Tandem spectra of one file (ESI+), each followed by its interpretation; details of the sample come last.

Spectrum(spectrum_id="S1", precursor_mz=415.3214, precursor_charge="1+", peak_list=[(119.086,190,"C9H11+"),(121.100,107,"C9H13+"),(133.101,262,"C10H13+"),(147.117,133,"C11H15+"),(157.101,143,"C12H13+"),(159.117,185,"C12H15+"),(253.195,861,"C19H25+ (C8H18O3 lost)"),(271.206,999,"C19H27O+ (C8H16O2 lost)"),(351.304,175,"C26H39+ (CH2O2 + H2O lost)"),(397.309,286,"C27H41O2+ (H2O lost)")])
-> C27H43O3+; most likely C27H42O3 as [M+H]+. No structure assigned. Class: Steroids and steroid derivatives. Estimated probability 0.82.
Structure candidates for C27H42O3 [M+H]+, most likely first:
  0.29 Pseudodiosgenin, CC1=C(CCC(C)CO)OC2CC3C4CC=C5CC(O)CCC5(C)C4CCC3(C)C12
  0.17 diosgenin, CC1CCC2(OC1)OC1CC3C4CC=C5CC(O)CCC5(C)C4CCC3(C)C1C2C
  0.14 CC(C)CCCC1C(=O)OCC23CCC4C(CC=C5CC(O)CCC54C)C2CCC13
  0.04 CC1CCC2(OC1)OC1CC3C4CC=C5CC(O)CCC5(C)C4CCC3C1(C)C2C
  0.36 none of these

Spectrum(spectrum_id="S2", precursor_mz=518.3242, precursor_charge="1+", peak_list=[(60.082,36),(86.096,75,"C5H12N+"),(104.107,996,"C5H14NO+"),(105.110,24),(124.999,26),(184.073,999,"C5H15NO4P+"),(185.076,20),(335.257,21),(500.313,134,"C26H47NO6P+ (H2O lost)"),(518.323,641,"precursor")])
-> lysophosphatidylcholine; LPC 18:3; C26H48NO7P; [M+H]+. Double-bond position and branching are not determined.

Spectrum(spectrum_id="S3", precursor_mz=518.3242, precursor_charge="1+", peak_list=[(60.081,32),(86.096,89,"C5H12N+"),(104.107,979,"C5H14NO+"),(105.110,25),(125.000,21),(184.073,999,"C5H15NO4P+"),(185.076,20),(500.312,127,"C26H47NO6P+ (H2O lost)"),(518.323,588,"precursor")])
-> Fragments are those of a lysophosphatidylcholine. Mass fits LPC 18:3, C26H48NO7P, as [M+H]+.

Spectrum(spectrum_id="S4", precursor_mz=297.2431, precursor_charge="1+", peak_list=[(57.034,306,"C3H5O+"),(57.069,490,"C4H9+"),(69.070,378,"C5H9+"),(81.070,631,"C6H9+"),(83.085,481,"C6H11+"),(95.085,650,"C7H11+"),(109.100,377,"C8H13+ (C10H20O3 lost)"),(121.102,414,"C9H13+ (C9H20O3 lost)"),(183.138,999,"C11H19O2+ (C7H14O lost)"),(281.049,354)])
-> Ion formula C18H33O3+; adduct and structure open. Estimated probability 1.00.

Spectrum(spectrum_id="S5", precursor_mz=426.3588, precursor_charge="1+", peak_list=[(57.070,18),(60.081,181,"C3H10N+"),(85.028,882,"C4H5O2+"),(95.086,19),(144.102,36,"C7H14NO2+"),(255.159,20),(265.252,26),(297.206,18),(367.283,64,"C22H39O4+ (C3H9N lost)"),(426.358,999,"precursor")])
-> Ion formula C25H48NO4+; adduct and structure open. Estimated probability 1.00.

Spectrum(spectrum_id="S6", precursor_mz=184.0737, precursor_charge="1+", peak_list=[(45.034,213,"C2H5O+ (C3H10NO3P lost)"),(60.082,178,"C3H10N+ (C2H5O4P lost)"),(71.073,120),(80.974,29),(86.097,999,"C5H12N+ (H3PO4 lost)"),(98.984,294,"H4O4P+ (C5H11N lost)"),(104.107,62,"C5H14NO+ (HPO3 lost)"),(125.000,994,"C2H6O4P+ (C3H9N lost)"),(166.063,53,"C5H13NO3P+ (H2O lost)"),(184.072,54,"precursor")])
-> Ion formula C5H15NO4P+; adduct and structure open. Estimated probability 1.00.

Spectrum(spectrum_id="S7", precursor_mz=104.1070, precursor_charge="1+", peak_list=[(42.034,31,"C2H4N+ (C3H10O lost)"),(44.050,141,"C2H6N+ (C3H8O lost)"),(45.034,620,"C2H5O+ (C3H9N lost)"),(45.058,273),(58.066,342,"C3H8N+ dimethyliminium"),(59.074,158),(59.931,24),(60.081,999,"C3H10N+ protonated trimethylamine"),(102.047,52),(104.105,151)])
-> Level 2: Choline | C5H14NO | [M]+ | C[N+](C)(C)CCO. Compound class: Organic nitrogen compounds > Organonitrogen compounds.

Spectrum(spectrum_id="S8", precursor_mz=104.1070, precursor_charge="1+", peak_list=[(44.050,67,"C2H6N+ (C3H8O lost)"),(45.034,664,"C2H5O+ (C3H9N lost)"),(45.058,95),(58.065,274,"C3H8N+ dimethyliminium"),(60.081,999,"C3H10N+ protonated trimethylamine"),(61.928,44),(75.924,50),(75.935,63),(78.046,68),(104.107,310,"precursor")])
-> Choline, C5H14NO, [M]+, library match (level 2). SMILES C[N+](C)(C)CCO. Belongs to Organic nitrogen compounds / Organonitrogen compounds.

Spectrum(spectrum_id="S9", precursor_mz=452.2783, precursor_charge="1+", peak_list=[(44.050,999,"C2H6N+"),(62.060,183,"C2H8NO+"),(81.070,21),(104.107,79),(155.010,57,"C3H8O5P+"),(216.064,22),(280.262,78),(311.258,628,"C19H35O3+ (C2H8NO4P lost)"),(312.262,67)])
-> LPE 16:1, C21H42NO7P, [M+H]+; lysophosphatidylethanolamine by its class-specific fragments.

Spectrum(spectrum_id="S10", precursor_mz=542.3244, precursor_charge="1+", peak_list=[(60.080,27),(86.096,43,"C5H12N+"),(104.107,979,"C5H14NO+"),(125.000,23),(184.073,999,"C5H15NO4P+"),(524.312,163,"C28H47NO6P+ (H2O lost)"),(525.316,22),(542.323,792,"precursor")])
-> [M+H]+ of LPC 20:5, C28H48NO7P (rule-based lipid annotation).

Spectrum(spectrum_id="S11", precursor_mz=281.2483, precursor_charge="1+", peak_list=[(55.055,435,"C4H7+"),(57.070,471,"C4H9+"),(67.054,324,"C5H7+"),(69.070,999,"C5H9+"),(81.070,616,"C6H9+"),(83.085,474,"C6H11+ (C12H22O2 lost)"),(95.086,404,"C7H11+ (C11H22O2 lost)"),(97.101,558,"C7H13+ (C11H20O2 lost)"),(109.101,242,"C8H13+ (C10H20O2 lost)"),(119.086,234,"C9H11+ (C9H22O2 lost)")])
-> Ion formula C18H33O2+; adduct and structure open. Class: Fatty Acyls. Estimated probability 1.00.

Spectrum(spectrum_id="S12", precursor_mz=121.0510, precursor_charge="1+", peak_list=[(43.029,20),(52.018,47,"C3H2N+ (C2H3N3 lost)"),(67.029,200,"C3H3N2+ (C2H2N2 lost)"),(67.054,44),(77.013,14,"C4HN2+ (CH4N2 lost)"),(77.038,40),(79.054,28),(93.070,17),(94.040,578,"C4H4N3+ (HCN lost)"),(121.051,999,"precursor")])
-> C5H4N4, seen as [M+H]+. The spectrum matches Purine, c1ncc2nc[nH]c2n1 (MSI level 2).

Spectrum(spectrum_id="S13", precursor_mz=279.2324, precursor_charge="1+", peak_list=[(43.054,343,"C3H7+"),(67.054,758,"C5H7+"),(71.086,423,"C5H11+"),(81.069,999,"C6H9+ (C12H22O2 lost)"),(93.070,178,"C7H9+ (C11H22O2 lost)"),(95.085,632,"C7H11+ (C11H20O2 lost)"),(99.080,244,"C6H11O+ (C12H20O lost)"),(107.086,153,"C8H11+ (C10H20O2 lost)"),(109.101,265,"C8H13+ (C10H18O2 lost)"),(147.116,177,"C11H15+ (C7H16O2 lost)")])
-> Ion formula C18H31O2+; adduct and structure open. Estimated probability 1.00.

Spectrum(spectrum_id="S14", precursor_mz=279.2324, precursor_charge="1+", peak_list=[(43.055,543,"C3H7+"),(67.054,920,"C5H7+"),(69.070,220,"C5H9+"),(71.086,681,"C5H11+"),(81.070,999,"C6H9+ (C12H22O2 lost)"),(93.069,291,"C7H9+ (C11H22O2 lost)"),(95.085,637,"C7H11+ (C11H20O2 lost)"),(99.080,256,"C6H11O+ (C12H20O lost)"),(109.102,239,"C8H13+ (C10H18O2 lost)"),(219.175,262,"C15H23O+ (C3H8O lost)")])
-> Ion formula C18H31O2+; adduct and structure open. Estimated probability 1.00.

Spectrum(spectrum_id="S15", precursor_mz=121.0510, precursor_charge="1+", peak_list=[(43.029,24),(52.019,76,"C3H2N+ (C2H3N3 lost)"),(65.039,21),(67.029,191,"C3H3N2+ (C2H2N2 lost)"),(67.055,15),(77.038,47),(93.069,21),(94.040,640,"C4H4N3+ (HCN lost)"),(105.070,15),(121.051,999,"precursor")])
-> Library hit: Purine; C5H4N4; [M+H]+; c1ncc2nc[nH]c2n1. Compound class: Imidazopyrimidines.

Spectrum(spectrum_id="S16", precursor_mz=297.2431, precursor_charge="1+", peak_list=[(43.055,445,"C3H7+"),(57.070,241,"C4H9+"),(67.055,202,"C5H7+"),(69.070,210,"C5H9+"),(71.086,999,"C5H11+"),(81.070,397,"C6H9+"),(95.087,242),(99.081,696,"C6H11O+ (C12H22O2 lost)"),(109.101,178,"C8H13+ (C10H20O3 lost)"),(147.117,254,"C11H15+ (C7H18O3 lost)")])
-> C18H33O3+; most likely C18H32O3 as [M+H]+. No structure assigned. Class: Fatty Acyls. Estimated probability 0.80.

Spectrum(spectrum_id="S17", precursor_mz=431.3165, precursor_charge="1+", peak_list=[(95.085,137,"C7H11+"),(97.065,601,"C6H9O+"),(177.127,352,"C12H17O+"),(269.191,240,"C19H25O+ (C8H18O3 lost)"),(297.221,139,"C21H29O+ (C6H14O3 lost)"),(367.299,439,"C26H39O+ (CH2O2 + H2O lost)"),(377.284,232,"C27H37O+ (3 H2O lost)"),(395.294,999,"C27H39O2+ (2 H2O lost)"),(413.305,309,"C27H41O3+ (H2O lost)"),(431.314,462,"precursor")])
-> [M+H]+ of C27H42O4; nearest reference CC(CCCC(C)C1CCC2C3C(O)CC4=CC(=O)CCC4(C)C3CCC12C)C(=O)O, or a close isomer. (Lipids and lipid-like molecules / Steroids and steroid derivatives).

Spectrum(spectrum_id="S18", precursor_mz=518.3242, precursor_charge="1+", peak_list=[(60.081,25),(86.096,107,"C5H12N+"),(104.107,999,"C5H14NO+"),(105.109,49),(184.073,825,"C5H15NO4P+"),(185.074,23),(458.234,29),(459.236,92),(500.312,105,"C26H47NO6P+ (H2O lost)"),(518.322,566,"precursor")])
-> [M+H]+ of LPC 18:3, C26H48NO7P (rule-based lipid annotation).

Spectrum(spectrum_id="S19", precursor_mz=285.2219, precursor_charge="1+", peak_list=[(43.054,629,"C3H7+"),(57.070,361,"C4H9+"),(85.101,297,"C6H13+"),(117.069,344,"C9H9+ (C11H20O lost)"),(131.085,518,"C10H11+ (C10H18O lost)"),(169.101,378,"C13H13+ (C7H16O lost)"),(183.117,584,"C14H15+ (C6H14O lost)"),(197.131,339,"C15H17+ (C5H12O lost)"),(267.210,336,"C20H27+ (H2O lost)"),(285.220,999,"precursor")])
-> Ion formula C20H29O+; adduct and structure open. Estimated probability 1.00.

Spectrum(spectrum_id="S20", precursor_mz=518.3242, precursor_charge="1+", peak_list=[(60.081,34),(86.097,86,"C5H12N+"),(104.107,822,"C5H14NO+"),(105.109,45),(125.000,25),(184.073,999,"C5H15NO4P+"),(185.072,31),(459.239,39),(500.314,117,"C26H47NO6P+ (H2O lost)"),(518.324,559,"precursor")])
-> Lipid: LPC 18:3 (C26H48NO7P, [M+H]+). Double-bond position and branching are not determined.

Spectrum(spectrum_id="S21", precursor_mz=426.3588, precursor_charge="1+", peak_list=[(57.069,33),(60.081,171,"C3H10N+"),(85.028,999,"C4H5O2+"),(86.031,33),(95.087,52),(144.101,32),(265.251,35),(297.204,33),(367.283,83,"C22H39O4+ (C3H9N lost)"),(426.357,982,"precursor")])
-> Ion formula C25H48NO4+; adduct and structure open. Class: Fatty Acyls. Estimated probability 1.00.

Spectrum(spectrum_id="S22", precursor_mz=121.0510, precursor_charge="1+", peak_list=[(43.029,31),(52.019,28,"C3H2N+ (C2H3N3 lost)"),(65.039,19),(67.029,195,"C3H3N2+ (C2H2N2 lost)"),(77.039,71),(91.054,17),(94.040,717,"C4H4N3+ (HCN lost)"),(121.050,999,"precursor")])
-> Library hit: Purine; C5H4N4; [M+H]+; c1ncc2nc[nH]c2n1. (Organoheterocyclic compounds > Imidazopyrimidines).

Spectrum(spectrum_id="S23", precursor_mz=121.0510, precursor_charge="1+", peak_list=[(40.017,17,"C2H2N+ (C3H3N3 lost)"),(52.018,48,"C3H2N+ (C2H3N3 lost)"),(55.055,21),(67.029,163,"C3H3N2+ (C2H2N2 lost)"),(67.053,12),(77.038,63),(79.053,27),(91.054,23),(94.040,596,"C4H4N3+ (HCN lost)"),(121.051,999,"precursor")])
-> [M+H]+, C5H4N4, c1ncc2nc[nH]c2n1, Purine [level 2]. Belongs to Organoheterocyclic compounds / Imidazopyrimidines.

Spectrum(spectrum_id="S24", precursor_mz=431.3165, precursor_charge="1+", peak_list=[(97.065,589,"C6H9O+"),(177.127,240,"C12H17O+"),(269.189,149,"C19H25O+ (C8H18O3 lost)"),(271.205,149,"C19H27O+ (C8H16O3 lost)"),(297.221,144,"C21H29O+ (C6H14O3 lost)"),(367.300,279,"C26H39O+ (CH2O2 + H2O lost)"),(377.283,198,"C27H37O+ (3 H2O lost)"),(395.293,999,"C27H39O2+ (2 H2O lost)"),(413.305,302,"C27H41O3+ (H2O lost)"),(431.315,436,"precursor")])
-> C27H42O4, [M+H]+: CC(CCCC(C)C1CCC2C3C(O)CC4=CC(=O)CCC4(C)C3CCC12C)C(=O)O or an isomer (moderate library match). Could also be CC(CCCC(C)C1CCC2C3C(O)C=C4CC(=O)CCC4(C)C3CCC12C)C(=O)O.

Spectrum(spectrum_id="S25", precursor_mz=397.3108, precursor_charge="1+", peak_list=[(81.070,436,"C6H9+"),(95.085,192,"C7H11+"),(109.101,237,"C8H13+"),(133.101,212,"C10H13+"),(145.101,368,"C11H13+"),(147.117,245,"C11H15+"),(159.116,677,"C12H15+"),(161.132,251,"C12H17+"),(175.148,205,"C13H19+"),(397.311,999,"precursor")])
-> Ion formula C27H41O2+; adduct and structure open. Class: Steroids and steroid derivatives. Estimated probability 1.00.
Structure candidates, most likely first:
  0.22 3beta,7alpha-Dihydroxy-5-cholestenoate, CC(CCCC(C)C1CCC2C3C(O)C=C4CC(O)CCC4(C)C3CCC12C)C(=O)O as [M+H-2H2O]+
  0.04 CC(CCCC(C)C1CCC2C3C=CC4=CC(O)CCC4(C)C3CCC12C)C(=O)O as [M+H-H2O]+
  0.04 3beta,4beta-dihydroxycholest-5-en-26-oate, CC(CCCC(C)C1CCC2C3CC=C4C(O)C(O)CCC4(C)C3CCC12C)C(=O)O as [M+H-2H2O]+
  0.70 none of these

Spectrum(spectrum_id="S26", precursor_mz=542.3244, precursor_charge="1+", peak_list=[(86.096,209,"C5H12N+"),(104.107,36),(146.982,699,"C2H5NaO4P+"),(184.072,21),(337.273,216,"C21H37O3+"),(359.255,74,"C21H36NaO3+ (C5H14NO4P lost)"),(483.248,999,"C23H41NaO7P+ (C3H9N lost)"),(484.251,99),(542.321,712,"precursor")])
-> C26H50NNaO7P+; most likely C26H50NO7P as [M+Na]+. No structure assigned. Class: Glycerophospholipids. Estimated probability 0.96.

Spectrum(spectrum_id="S27", precursor_mz=402.2652, precursor_charge="1+", peak_list=[(158.096,61,"C11H12N+"),(159.104,107,"C11H13N+•"),(172.112,30,"C12H14N+"),(270.185,27,"C18H24NO+ (C6H12O3 lost)"),(287.187,186,"C18H25NO2+•"),(288.196,54,"C18H26NO2+ (C6H10O2 lost)"),(356.258,567,"C23H34NO2+ (CH2O2 lost)"),(357.262,48),(384.252,31,"C24H34NO3+ (H2O lost)"),(402.264,999,"precursor")])
-> C24H36NO4+; most likely C24H35NO4 as [M+H]+. No structure assigned. Class: Carboxylic acids and derivatives. Estimated probability 0.97.

Spectrum(spectrum_id="S28", precursor_mz=121.0510, precursor_charge="1+", peak_list=[(40.019,13,"C2H2N+ (C3H3N3 lost)"),(43.029,16),(52.018,94,"C3H2N+ (C2H3N3 lost)"),(67.030,200,"C3H3N2+ (C2H2N2 lost)"),(77.039,29),(94.040,626,"C4H4N3+ (HCN lost)"),(121.051,999,"precursor")])
-> Level 2: Purine | C5H4N4 | [M+H]+ | c1ncc2nc[nH]c2n1. Belongs to Imidazopyrimidines.

Spectrum(spectrum_id="S29", precursor_mz=295.2271, precursor_charge="1+", peak_list=[(55.055,460,"C4H7+"),(67.054,617,"C5H7+"),(69.070,785,"C5H9+"),(81.070,779,"C6H9+"),(93.070,487,"C7H9+"),(95.086,999,"C7H11+"),(109.100,539,"C8H13+ (C10H18O3 lost)"),(111.043,562,"C6H7O2+ (C12H24O lost)"),(119.085,552,"C9H11+ (C9H20O3 lost)"),(121.101,676,"C9H13+ (C9H18O3 lost)")])
-> Ion formula C18H31O3+; adduct and structure open. Estimated probability 1.00.

Spectrum(spectrum_id="S30", precursor_mz=295.2271, precursor_charge="1+", peak_list=[(55.054,690,"C4H7+"),(67.054,714,"C5H7+"),(69.070,656,"C5H9+"),(81.070,528,"C6H9+"),(83.085,686,"C6H11+"),(93.071,361,"C7H9+"),(95.086,999,"C7H11+"),(119.085,557,"C9H11+ (C9H20O3 lost)"),(121.100,564,"C9H13+ (C9H18O3 lost)"),(217.195,440,"C16H25+ (C2H6O3 lost)")])
-> Ion formula C18H31O3+; adduct and structure open. Estimated probability 1.00.

Spectrum(spectrum_id="S31", precursor_mz=415.3214, precursor_charge="1+", peak_list=[(95.085,250,"C7H11+"),(97.101,153,"C7H13+"),(119.084,294),(147.116,158,"C11H15+"),(159.116,392,"C12H15+"),(161.132,144,"C12H17+"),(187.149,135,"C14H19+"),(255.210,146,"C19H27+ (C8H16O3 lost)"),(397.309,999,"C27H41O2+ (H2O lost)"),(415.317,229,"precursor")])
-> Precursor ion composition C27H43O3+; no structure assigned.

Spectrum(spectrum_id="S32", precursor_mz=277.2167, precursor_charge="1+", peak_list=[(55.054,398,"C4H7+"),(69.070,818,"C5H9+"),(79.054,999,"C6H7+ (C12H22O2 lost)"),(91.054,573,"C7H7+ (C11H22O2 lost)"),(93.069,913,"C7H9+ (C11H20O2 lost)"),(105.070,473,"C8H9+ (C10H20O2 lost)"),(133.102,518),(135.117,559,"C10H15+ (C8H14O2 lost)"),(161.132,390,"C12H17+ (C6H12O2 lost)"),(217.197,555)])
-> Ion formula C18H29O2+; adduct and structure open. Estimated probability 1.00.

Spectrum(spectrum_id="S33", precursor_mz=361.2749, precursor_charge="1+", peak_list=[(57.034,631,"C3H5O+"),(67.054,965,"C5H7+"),(69.070,526,"C5H9+"),(79.054,671,"C6H7+"),(81.070,999,"C6H9+"),(91.054,756,"C7H7+"),(93.070,860,"C7H9+"),(95.085,902,"C7H11+"),(105.070,592,"C8H9+"),(119.085,627,"C9H11+")])
-> Ion formula C23H37O3+; adduct and structure open. Estimated probability 1.00.

Spectrum(spectrum_id="S34", precursor_mz=445.2963, precursor_charge="1+", peak_list=[(109.101,35),(121.101,43,"C9H13+"),(157.100,48,"C12H13+"),(159.116,50,"C12H15+"),(253.195,356,"C19H25+ (C8H16O5 lost)"),(271.206,999,"C19H27O+ (C8H14O4 lost)"),(272.208,60),(409.273,34),(427.283,37),(445.293,130,"precursor")])
-> C27H41O5+; most likely C27H40O5 as [M+H]+. No structure assigned. Class: Steroids and steroid derivatives. Estimated probability 0.97.

Spectrum(spectrum_id="S35", precursor_mz=281.2483, precursor_charge="1+", peak_list=[(43.055,999,"C3H7+"),(55.054,571,"C4H7+"),(57.070,477,"C4H9+"),(67.055,531,"C5H7+"),(69.070,721,"C5H9+"),(71.085,519,"C5H11+"),(81.070,668,"C6H9+"),(83.086,591,"C6H11+ (C12H22O2 lost)"),(95.085,763,"C7H11+ (C11H22O2 lost)"),(109.101,256,"C8H13+ (C10H20O2 lost)")])
-> Ion formula C18H33O2+; adduct and structure open. Estimated probability 1.00.
Structure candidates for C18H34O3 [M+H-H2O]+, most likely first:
  0.30 10-Oxooctadecanoic acid, CCCCCCCCC(=O)CCCCCCCCC(=O)O
  0.03 FA 18:1+1O, CCCCCCCCC1OC1CCCCCCCC(=O)O
  0.67 none of these

Spectrum(spectrum_id="S36", precursor_mz=281.2483, precursor_charge="1+", peak_list=[(43.055,999,"C3H7+"),(55.055,422,"C4H7+"),(57.070,314,"C4H9+"),(67.055,259,"C5H7+"),(69.070,542,"C5H9+"),(71.086,565,"C5H11+"),(81.070,340,"C6H9+"),(83.086,380,"C6H11+ (C12H22O2 lost)"),(95.086,441,"C7H11+ (C11H22O2 lost)"),(109.101,320,"C8H13+ (C10H20O2 lost)")])
-> Ion formula C18H33O2+; adduct and structure open. Class: Fatty Acyls. Estimated probability 1.00.

Spectrum(spectrum_id="S37", precursor_mz=315.2325, precursor_charge="1+", peak_list=[(81.070,523,"C6H9+"),(95.086,421,"C7H11+"),(105.070,369,"C8H9+"),(117.070,999,"C9H9+ (C12H22O2 lost)"),(131.085,855,"C10H11+ (C11H20O2 lost)"),(145.101,644,"C11H13+ (C10H18O2 lost)"),(159.116,482,"C12H15+ (C9H16O2 lost)"),(173.132,535,"C13H17+ (C8H14O2 lost)"),(283.205,447,"C20H27O+ (CH4O lost)"),(315.231,986,"precursor")])
-> Ion formula C21H31O2+; adduct and structure open. Estimated probability 1.00.

Spectrum(spectrum_id="S38", precursor_mz=385.2747, precursor_charge="1+", peak_list=[(67.055,999,"C5H7+"),(79.054,473,"C6H7+"),(81.069,738,"C6H9+"),(91.054,725,"C7H7+"),(93.070,849,"C7H9+"),(95.085,364,"C7H11+"),(107.085,296,"C8H11+"),(117.069,366,"C9H9+"),(119.086,353,"C9H11+"),(385.274,305,"precursor")])
-> Ion formula C25H37O3+; adduct and structure open. Estimated probability 0.99.

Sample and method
Species: Homo sapiens
Acquired on: 6545 Q-TOF LC/MS
Dose: 15 uL injection
Title: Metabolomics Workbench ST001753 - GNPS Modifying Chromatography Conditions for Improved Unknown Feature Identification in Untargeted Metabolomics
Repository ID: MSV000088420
